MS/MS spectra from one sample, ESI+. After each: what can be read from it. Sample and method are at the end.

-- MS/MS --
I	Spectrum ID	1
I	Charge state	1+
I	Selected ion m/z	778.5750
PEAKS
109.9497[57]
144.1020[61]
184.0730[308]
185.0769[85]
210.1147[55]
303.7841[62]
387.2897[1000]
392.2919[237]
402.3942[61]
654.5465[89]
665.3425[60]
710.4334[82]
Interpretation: The ion is C45H81NO7P+. Class: Glycerophospholipids. Retention time: 27.2 min.

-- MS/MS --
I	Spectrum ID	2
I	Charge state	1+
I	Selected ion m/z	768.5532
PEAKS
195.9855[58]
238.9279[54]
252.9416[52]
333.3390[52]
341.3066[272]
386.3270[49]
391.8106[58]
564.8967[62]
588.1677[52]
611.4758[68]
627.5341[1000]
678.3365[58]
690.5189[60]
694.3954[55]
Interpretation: The ion is C43H79NO8P+. Class: Glycerophospholipids. Retention time: 28.1 min.

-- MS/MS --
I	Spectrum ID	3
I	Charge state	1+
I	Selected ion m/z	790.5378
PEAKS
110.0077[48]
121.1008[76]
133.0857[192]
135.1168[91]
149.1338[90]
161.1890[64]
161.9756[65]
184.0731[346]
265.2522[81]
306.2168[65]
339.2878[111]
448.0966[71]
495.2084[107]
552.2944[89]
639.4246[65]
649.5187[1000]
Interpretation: The ion is C45H77NO8P+. Class: Glycerophospholipids. Retention time: 35.0 min.

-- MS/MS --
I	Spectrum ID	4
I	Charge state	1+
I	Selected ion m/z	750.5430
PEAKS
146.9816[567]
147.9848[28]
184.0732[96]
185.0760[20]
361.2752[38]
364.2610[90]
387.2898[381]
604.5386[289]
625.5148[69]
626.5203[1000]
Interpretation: The ion is C43H77NO7P+. Class: Glycerophospholipids. Retention time: 25.1 min.

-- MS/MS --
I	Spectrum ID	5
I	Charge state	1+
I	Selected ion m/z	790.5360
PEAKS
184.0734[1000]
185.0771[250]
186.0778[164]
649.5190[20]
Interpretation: The ion is C43H78NNaO8P+. Another ion of the same compound would help confirm this. Retention time: 27.9 min.

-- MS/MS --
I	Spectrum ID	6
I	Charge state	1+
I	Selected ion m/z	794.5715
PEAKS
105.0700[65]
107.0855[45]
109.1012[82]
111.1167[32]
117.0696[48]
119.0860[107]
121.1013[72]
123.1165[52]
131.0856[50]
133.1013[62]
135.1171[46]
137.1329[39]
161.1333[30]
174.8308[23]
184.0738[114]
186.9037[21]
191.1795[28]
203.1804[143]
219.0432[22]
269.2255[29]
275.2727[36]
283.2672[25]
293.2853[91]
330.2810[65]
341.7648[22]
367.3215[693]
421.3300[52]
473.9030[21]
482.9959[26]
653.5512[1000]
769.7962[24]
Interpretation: The ion is C45H81NO8P+. Retention time: 25.8 min.

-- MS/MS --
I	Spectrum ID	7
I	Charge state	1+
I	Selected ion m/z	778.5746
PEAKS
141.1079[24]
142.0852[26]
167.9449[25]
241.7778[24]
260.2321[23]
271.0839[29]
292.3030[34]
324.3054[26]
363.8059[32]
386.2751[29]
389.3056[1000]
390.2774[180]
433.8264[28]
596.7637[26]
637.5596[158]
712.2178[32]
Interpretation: C45H81NO7P+; most likely C45H80NO7P as [M+H]+. No structure assigned. Class: Glycerophospholipids. Retention time: 26.2 min.

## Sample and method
Source: Mus musculus
Acquired on: LTQ Orbitrap Velos
Study design: Lipid Data Analyzer software is evaluated for annotating lipid species and regio-isomers from LC-MS/MS data using HCD fragmentation on an Orbitrap Velos. Data include mouse liver lipid extracts and regio-isomeric diacylglycerol standards.
Method: positive mode HCD, inclusion list long gradient
Material: liver
Project: MetaboLights MTBLS462 - GNPS Lipid Data Analyzer: Novel lipid species and identification of regio-isomeric lipid species (HCD characterization and regioisomer detection)
Accession: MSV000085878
